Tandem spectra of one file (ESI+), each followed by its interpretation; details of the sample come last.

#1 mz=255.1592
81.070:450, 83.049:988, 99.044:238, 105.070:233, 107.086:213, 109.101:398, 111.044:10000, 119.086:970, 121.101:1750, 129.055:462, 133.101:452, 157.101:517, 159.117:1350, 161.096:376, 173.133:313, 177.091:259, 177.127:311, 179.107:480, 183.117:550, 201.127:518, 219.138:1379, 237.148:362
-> Composition C14H23O4+; not identified further. RT = 7.1 min.
Peak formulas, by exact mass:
- 81.070: C6H9+
- 83.049: C5H7O+
- 111.044: C6H7O2+
- 119.086: C9H11+
- 121.101: C9H13+
- 129.055: C6H9O3+
- 133.101: C10H13+
- 157.101: C12H13+ loss of C2H10O4
- 159.117: C12H15+ loss of C2H8O4
- 179.107: C11H15O2+ loss of C3H8O2
- 183.117: C14H15+ loss of H8O4
- 201.127: C14H17O+ loss of 3 H2O
- 219.138: C14H19O2+ loss of 2 H2O

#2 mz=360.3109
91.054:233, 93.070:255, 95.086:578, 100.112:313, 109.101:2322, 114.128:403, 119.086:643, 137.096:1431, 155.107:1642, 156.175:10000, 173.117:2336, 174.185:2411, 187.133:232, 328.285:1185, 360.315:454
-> Composition C20H42NO4+; not identified further. Class: Fatty Acyls. RT = 7.2 min.
Peak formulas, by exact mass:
- 95.086: C7H11+
- 109.101: C8H13+
- 114.128: C7H16N+
- 119.086: C9H11+
- 137.096: C9H13O+
- 155.107: C9H15O2+
- 156.175: C10H22N+
- 173.117: C9H17O3+
- 174.185: C10H24NO+
- 328.285: C19H38NO3+ loss of CH4O
- 360.315: C20H42NO4+ precursor

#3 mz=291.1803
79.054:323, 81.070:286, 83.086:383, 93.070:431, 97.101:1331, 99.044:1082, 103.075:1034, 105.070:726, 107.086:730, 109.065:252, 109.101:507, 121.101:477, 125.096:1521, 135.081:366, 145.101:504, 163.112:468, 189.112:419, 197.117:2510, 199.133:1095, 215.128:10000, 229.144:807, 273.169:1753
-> C14H27O6+; most likely C14H26O6 as [M+H]+. No structure assigned. RT = 7.1 min.
Chance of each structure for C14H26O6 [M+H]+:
- O=C(CCCCCCCC(=O)OCCCO)OCCO (in silico) (0.10)
- COCCOCCOC(=O)CCCCCCCC(=O)O (in silico) (0.05)
- none of these (0.85)
Peak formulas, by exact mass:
- 93.070: C7H9+
- 97.101: C7H13+
- 99.044: C5H7O2+
- 103.075: C5H11O2+
- 105.070: C8H9+
- 107.086: C8H11+
- 109.101: C8H13+
- 121.101: C9H13+
- 125.096: C8H13O+
- 145.101: C11H13+
- 163.112: C11H15O+
- 189.112: C9H17O4+
- 197.117: C11H17O3+ loss of C3H10O3
- 199.133: C11H19O3+ loss of C3H8O3
- 215.128: C11H19O4+ loss of C3H8O2
- 229.144: C12H21O4+ loss of C2H6O2
- 273.169: C14H25O5+ loss of H2O

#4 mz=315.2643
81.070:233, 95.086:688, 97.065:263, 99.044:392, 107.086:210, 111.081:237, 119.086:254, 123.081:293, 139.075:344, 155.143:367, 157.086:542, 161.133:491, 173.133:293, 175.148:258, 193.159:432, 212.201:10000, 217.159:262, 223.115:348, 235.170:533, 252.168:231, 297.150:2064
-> Composition C17H35N2O3+; not identified further. RT = 7.2 min.
Chance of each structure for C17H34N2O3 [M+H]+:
- 2-[3-(decanoylamino)propyl-dimethylazaniumyl]acetate, CCCCCCCCCC(=O)NCCC[N+](C)(C)CC(=O)[O-] (0.25)
- none of these (0.75)
Peak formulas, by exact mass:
- 95.086: C7H11+
- 157.086: C8H13O3+
- 161.133: C12H17+
- 212.201: C13H26NO+

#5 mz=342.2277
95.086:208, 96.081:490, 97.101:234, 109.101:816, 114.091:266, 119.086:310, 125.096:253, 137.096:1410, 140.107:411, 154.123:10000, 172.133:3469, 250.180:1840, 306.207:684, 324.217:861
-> C18H32NO5+; most likely C18H31NO5 as [M+H]+. No structure assigned. RT = 7.3 min.
Chance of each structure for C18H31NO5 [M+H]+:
- O=C(O)CCCCCCCC(=O)NCC1(CC(=O)O)CCCCC1 (in silico) (0.12)
- none of these (0.88)
Peak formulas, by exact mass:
- 96.081: C6H10N+
- 109.101: C8H13+
- 137.096: C9H13O+
- 140.107: C8H14NO+
- 154.123: C9H16NO+
- 172.133: C9H18NO2+
- 250.180: C15H24NO2+ loss of C3H8O3
- 306.207: C18H28NO3+ loss of 2 H2O
- 324.217: C18H30NO4+ loss of H2O

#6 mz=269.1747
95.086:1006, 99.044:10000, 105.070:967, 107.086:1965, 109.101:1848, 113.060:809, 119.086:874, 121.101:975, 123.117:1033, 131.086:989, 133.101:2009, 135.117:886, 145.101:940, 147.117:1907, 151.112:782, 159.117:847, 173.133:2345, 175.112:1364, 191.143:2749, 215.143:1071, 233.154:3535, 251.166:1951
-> Composition C15H25O4+; not identified further. RT = 7.3 min.
Peak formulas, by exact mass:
- 95.086: C7H11+
- 99.044: C5H7O2+
- 105.070: C8H9+
- 107.086: C8H11+
- 109.101: C8H13+
- 113.060: C6H9O2+
- 119.086: C9H11+
- 121.101: C9H13+
- 123.117: C9H15+
- 131.086: C10H11+
- 133.101: C10H13+
- 135.117: C10H15+
- 145.101: C11H13+
- 147.117: C11H15+
- 151.112: C10H15O+
- 159.117: C12H15+
- 173.133: C13H17+ loss of C2H8O4
- 175.112: C12H15O+ loss of C3H10O3
- 191.143: C13H19O+ loss of C2H6O3
- 215.143: C15H19O+ loss of 3 H2O
- 233.154: C15H21O2+ loss of 2 H2O

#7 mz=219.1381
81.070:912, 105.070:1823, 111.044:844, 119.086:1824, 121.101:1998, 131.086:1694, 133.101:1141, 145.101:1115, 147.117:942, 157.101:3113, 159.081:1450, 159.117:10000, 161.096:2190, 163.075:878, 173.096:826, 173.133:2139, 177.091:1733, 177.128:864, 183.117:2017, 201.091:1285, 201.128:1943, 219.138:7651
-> Composition C14H19O2+; not identified further. RT = 7.1 min.
Peak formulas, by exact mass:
- 81.070: C6H9+
- 105.070: C8H9+
- 111.044: C6H7O2+
- 119.086: C9H11+
- 121.101: C9H13+ loss of C5H6O2
- 131.086: C10H11+ loss of C4H8O2
- 133.101: C10H13+ loss of C4H6O2
- 145.101: C11H13+ loss of C3H6O2
- 147.117: C11H15+ loss of C3H4O2
- 157.101: C12H13+ loss of C2H6O2
- 159.081: C11H11O+ loss of C3H8O
- 159.117: C12H15+ loss of C2H4O2
- 161.096: C11H13O+ loss of C3H6O
- 163.075: C10H11O2+ loss of C4H8
- 173.096: C12H13O+ loss of C2H6O
- 173.133: C13H17+ loss of CH2O2
- 177.091: C11H13O2+ loss of C3H6
- 177.128: C12H17O+ loss of C2H2O
- 183.117: C14H15+ loss of 2 H2O
- 201.128: C14H17O+ loss of H2O
- 219.138: C14H19O2+ precursor

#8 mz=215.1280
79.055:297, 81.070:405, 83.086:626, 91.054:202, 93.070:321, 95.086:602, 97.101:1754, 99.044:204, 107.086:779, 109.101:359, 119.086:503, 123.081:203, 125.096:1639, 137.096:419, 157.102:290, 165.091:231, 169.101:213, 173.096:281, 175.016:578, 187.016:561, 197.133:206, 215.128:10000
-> Composition C11H19O4+; not identified further. RT = 7.1 min.
Peak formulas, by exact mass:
- 79.055: C6H7+
- 81.070: C6H9+
- 83.086: C6H11+
- 91.054: C7H7+
- 93.070: C7H9+
- 95.086: C7H11+
- 97.101: C7H13+
- 99.044: C5H7O2+
- 107.086: C8H11+
- 109.101: C8H13+
- 119.086: C9H11+ loss of C2H8O4
- 123.081: C8H11O+ loss of C3H8O3
- 125.096: C8H13O+ loss of C3H6O3
- 137.096: C9H13O+ loss of C2H6O3
- 165.091: C10H13O2+ loss of CH6O2
- 215.128: C11H19O4+ precursor

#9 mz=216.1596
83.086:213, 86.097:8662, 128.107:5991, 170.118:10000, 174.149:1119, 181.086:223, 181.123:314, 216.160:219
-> [M+H]+ of C11H21NO3: Ethyl 3-(N-butylacetamido)propionate, CCCCN(CCC(=O)OCC)C(C)=O. Class: Carboxylic acids and derivatives. RT = 7.1 min.
Chance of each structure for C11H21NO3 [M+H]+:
- Ethyl 3-(N-butylacetamido)propionate, CCCCN(CCC(=O)OCC)C(C)=O (0.95)
- none of these (0.05)
Peak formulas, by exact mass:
- 86.097: C5H12N+
- 128.107: C7H14NO+ (*CN(CCCC)C(C)=O)
- 170.118: C9H16NO2+ loss of C2H6O
- 174.149: C9H20NO2+ loss of C2H2O
- 216.160: C11H22NO3+ precursor

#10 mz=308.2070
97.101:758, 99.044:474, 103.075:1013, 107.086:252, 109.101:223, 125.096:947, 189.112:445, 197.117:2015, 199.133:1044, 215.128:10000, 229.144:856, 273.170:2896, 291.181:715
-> C14H30NO6+; most likely C14H26O6 as [M+NH4]+. No structure assigned. Class: Hydroxy acids and derivatives. RT = 7.1 min.
Chance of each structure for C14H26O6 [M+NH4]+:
- COCCOCCOC(=O)CCCCCCCC(=O)O (in silico) (0.13)
- none of these (0.87)
Peak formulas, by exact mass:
- 97.101: C7H13+
- 99.044: C5H7O2+
- 103.075: C5H11O2+
- 125.096: C8H13O+
- 189.112: C9H17O4+
- 197.117: C11H17O3+
- 199.133: C11H19O3+
- 215.128: C11H19O4+ loss of C3H11NO2
- 229.144: C12H21O4+ loss of C2H9NO2
- 273.170: C14H25O5+ loss of H2O + NH3
- 291.181: C14H27O6+ loss of NH3

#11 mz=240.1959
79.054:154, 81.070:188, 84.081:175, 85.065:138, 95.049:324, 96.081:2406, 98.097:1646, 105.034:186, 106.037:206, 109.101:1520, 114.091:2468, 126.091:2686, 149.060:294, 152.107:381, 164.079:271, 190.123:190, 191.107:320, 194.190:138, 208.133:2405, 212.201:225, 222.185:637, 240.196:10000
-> Composition C14H26NO2+; not identified further. RT = 7.3 min.
Peak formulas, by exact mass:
- 79.054: C6H7+
- 81.070: C6H9+
- 84.081: C5H10N+
- 85.065: C5H9O+
- 95.049: C6H7O+
- 96.081: C6H10N+
- 98.097: C6H12N+
- 105.034: C7H5O+
- 109.101: C8H13+
- 114.091: C6H12NO+
- 126.091: C7H12NO+
- 152.107: C9H14NO+ loss of C5H12O
- 194.190: C13H24N+ loss of CH2O2
- 212.201: C13H26NO+ loss of CO
- 222.185: C14H24NO+ loss of H2O
- 240.196: C14H26NO2+ precursor

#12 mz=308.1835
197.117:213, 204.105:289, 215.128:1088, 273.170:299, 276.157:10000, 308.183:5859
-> Composition C15H27NNaO4+; not identified further. Another ion of the same compound would help confirm this. RT = 7.2 min.
Peak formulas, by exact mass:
- 215.128: C11H19O4+ loss of C4H8NNa
- 276.157: C14H23NNaO3+ loss of CH4O
- 308.183: C15H27NNaO4+ precursor

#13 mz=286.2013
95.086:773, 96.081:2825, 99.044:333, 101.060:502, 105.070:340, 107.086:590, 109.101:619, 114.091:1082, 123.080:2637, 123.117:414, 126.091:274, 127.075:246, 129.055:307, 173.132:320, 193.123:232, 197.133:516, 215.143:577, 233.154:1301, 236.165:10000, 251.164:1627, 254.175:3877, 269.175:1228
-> Composition C15H28NO4+; not identified further. RT = 7.2 min.
Peak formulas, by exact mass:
- 95.086: C7H11+
- 101.060: C5H9O2+
- 107.086: C8H11+
- 109.101: C8H13+
- 123.080: C8H11O+
- 123.117: C9H15+
- 197.133: C15H17+ loss of H11NO4
- 215.143: C15H19O+ loss of H9NO3
- 233.154: C15H21O2+ loss of 2 H2O + NH3
- 236.165: C14H22NO2+ loss of CH6O2
- 251.164: C15H23O3+ loss of H2O + NH3
- 254.175: C14H24NO3+ loss of CH4O
- 269.175: C15H25O4+ loss of NH3

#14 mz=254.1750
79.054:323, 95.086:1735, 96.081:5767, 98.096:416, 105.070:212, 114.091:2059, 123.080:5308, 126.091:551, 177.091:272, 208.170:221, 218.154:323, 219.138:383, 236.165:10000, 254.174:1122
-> Composition C14H24NO3+; not identified further. RT = 7.2 min.
Peak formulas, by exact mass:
- 95.086: C7H11+
- 96.081: C6H10N+
- 98.096: C6H12N+
- 114.091: C6H12NO+
- 123.080: C8H11O+
- 126.091: C7H12NO+
- 236.165: C14H22NO2+ loss of H2O
- 254.174: C14H24NO3+ precursor

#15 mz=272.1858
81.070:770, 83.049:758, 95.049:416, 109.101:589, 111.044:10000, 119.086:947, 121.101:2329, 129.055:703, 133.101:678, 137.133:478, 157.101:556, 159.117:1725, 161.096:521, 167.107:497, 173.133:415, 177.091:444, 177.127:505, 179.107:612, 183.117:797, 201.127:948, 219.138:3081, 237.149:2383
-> Composition C14H26NO4+; not identified further. RT = 7.1 min.
Peak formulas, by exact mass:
- 81.070: C6H9+
- 83.049: C5H7O+
- 95.049: C6H7O+
- 109.101: C8H13+
- 111.044: C6H7O2+
- 119.086: C9H11+
- 121.101: C9H13+
- 129.055: C6H9O3+
- 133.101: C10H13+
- 137.133: C10H17+
- 157.101: C12H13+
- 159.117: C12H15+
- 161.096: C11H13O+
- 167.107: C10H15O2+
- 173.133: C13H17+ loss of CH9NO4
- 177.091: C11H13O2+ loss of C3H13NO2
- 177.127: C12H17O+ loss of C2H9NO3
- 179.107: C11H15O2+ loss of C3H11NO2
- 183.117: C14H15+ loss of H11NO4
- 201.127: C14H17O+ loss of H9NO3
- 219.138: C14H19O2+ loss of 2 H2O + NH3
- 237.149: C14H21O3+ loss of H2O + NH3

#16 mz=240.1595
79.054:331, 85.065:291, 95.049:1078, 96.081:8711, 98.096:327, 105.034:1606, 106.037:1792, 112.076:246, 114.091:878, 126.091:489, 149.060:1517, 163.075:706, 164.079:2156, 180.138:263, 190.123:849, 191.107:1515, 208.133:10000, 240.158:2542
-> Composition C13H22NO3+; not identified further. RT = 7.3 min.
Peak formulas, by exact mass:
- 95.049: C6H7O+
- 96.081: C6H10N+
- 105.034: C7H5O+
- 114.091: C6H12NO+
- 126.091: C7H12NO+
- 163.075: C10H11O2+ loss of C3H11NO
- 190.123: C12H16NO+ loss of CH6O2
- 191.107: C12H15O2+ loss of CH7NO
- 208.133: C12H18NO2+ loss of CH4O
- 240.158: C13H22NO3+ precursor

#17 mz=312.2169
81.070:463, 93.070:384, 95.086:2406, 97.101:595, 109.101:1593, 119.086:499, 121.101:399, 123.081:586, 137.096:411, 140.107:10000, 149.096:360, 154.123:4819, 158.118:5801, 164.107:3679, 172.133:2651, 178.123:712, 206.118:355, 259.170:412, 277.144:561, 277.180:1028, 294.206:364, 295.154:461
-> Composition C17H30NO4+; not identified further. RT = 7.2 min.
Peak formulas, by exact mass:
- 81.070: C6H9+
- 95.086: C7H11+
- 97.101: C7H13+
- 109.101: C8H13+
- 119.086: C9H11+
- 123.081: C8H11O+
- 137.096: C9H13O+
- 140.107: C8H14NO+
- 154.123: C9H16NO+
- 158.118: C8H16NO2+
- 164.107: C10H14NO+
- 172.133: C9H18NO2+
- 178.123: C11H16NO+
- 259.170: C17H23O2+ loss of 2 H2O + NH3
- 277.180: C17H25O3+ loss of H2O + NH3

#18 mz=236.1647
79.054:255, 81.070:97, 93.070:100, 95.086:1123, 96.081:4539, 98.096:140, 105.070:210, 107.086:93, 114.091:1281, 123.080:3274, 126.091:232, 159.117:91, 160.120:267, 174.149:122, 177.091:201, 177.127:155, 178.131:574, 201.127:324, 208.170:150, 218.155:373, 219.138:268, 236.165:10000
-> Composition C14H22NO2+; not identified further. RT = 7.1 min.
Peak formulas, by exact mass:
- 79.054: C6H7+
- 95.086: C7H11+
- 96.081: C6H10N+
- 105.070: C8H9+
- 114.091: C6H12NO+
- 123.080: C8H11O+
- 126.091: C7H12NO+
- 177.091: C11H13O2+ loss of C3H9N
- 201.127: C14H17O+ loss of H2O + NH3
- 219.138: C14H19O2+ loss of NH3
- 236.165: C14H22NO2+ precursor

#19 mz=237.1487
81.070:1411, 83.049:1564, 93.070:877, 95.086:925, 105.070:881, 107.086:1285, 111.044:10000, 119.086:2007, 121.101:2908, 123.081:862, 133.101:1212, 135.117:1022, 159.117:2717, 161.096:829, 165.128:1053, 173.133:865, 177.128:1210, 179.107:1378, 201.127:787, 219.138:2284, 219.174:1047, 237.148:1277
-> Composition C14H21O3+; not identified further. Possibly formed in the source. RT = 7.1 min.
Peak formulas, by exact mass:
- 81.070: C6H9+
- 83.049: C5H7O+
- 93.070: C7H9+
- 95.086: C7H11+
- 105.070: C8H9+
- 107.086: C8H11+
- 111.044: C6H7O2+
- 119.086: C9H11+
- 121.101: C9H13+
- 123.081: C8H11O+
- 133.101: C10H13+
- 135.117: C10H15+
- 159.117: C12H15+ loss of C2H6O3
- 161.096: C11H13O+ loss of C3H8O2
- 165.128: C11H17O+ loss of C3H4O2
- 173.133: C13H17+ loss of CH2O2 + H2O
- 177.128: C12H17O+ loss of C2H4O2
- 179.107: C11H15O2+ loss of C3H6O
- 201.127: C14H17O+ loss of 2 H2O
- 219.138: C14H19O2+ loss of H2O
- 237.148: C14H21O3+ precursor

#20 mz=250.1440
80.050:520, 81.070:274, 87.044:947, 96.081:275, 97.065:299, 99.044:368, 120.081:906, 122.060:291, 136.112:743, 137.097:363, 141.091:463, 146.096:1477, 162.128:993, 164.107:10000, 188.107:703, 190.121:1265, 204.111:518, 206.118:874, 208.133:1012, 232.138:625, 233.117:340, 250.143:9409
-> Composition C14H20NO3+; not identified further. RT = 7.1 min.
Peak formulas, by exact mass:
- 80.050: C5H6N+
- 87.044: C4H7O2+
- 120.081: C8H10N+
- 136.112: C9H14N+
- 141.091: C8H13O2+
- 146.096: C10H12N+
- 162.128: C11H16N+ loss of C3H4O3
- 164.107: C10H14NO+ loss of C4H6O2
- 188.107: C12H14NO+ loss of C2H6O2
- 206.118: C12H16NO2+ loss of C2H4O
- 208.133: C12H18NO2+ loss of C2H2O
- 250.143: C14H20NO3+ precursor

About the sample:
Source given for the study: environmental samples
MS platform: Q Exactive
Study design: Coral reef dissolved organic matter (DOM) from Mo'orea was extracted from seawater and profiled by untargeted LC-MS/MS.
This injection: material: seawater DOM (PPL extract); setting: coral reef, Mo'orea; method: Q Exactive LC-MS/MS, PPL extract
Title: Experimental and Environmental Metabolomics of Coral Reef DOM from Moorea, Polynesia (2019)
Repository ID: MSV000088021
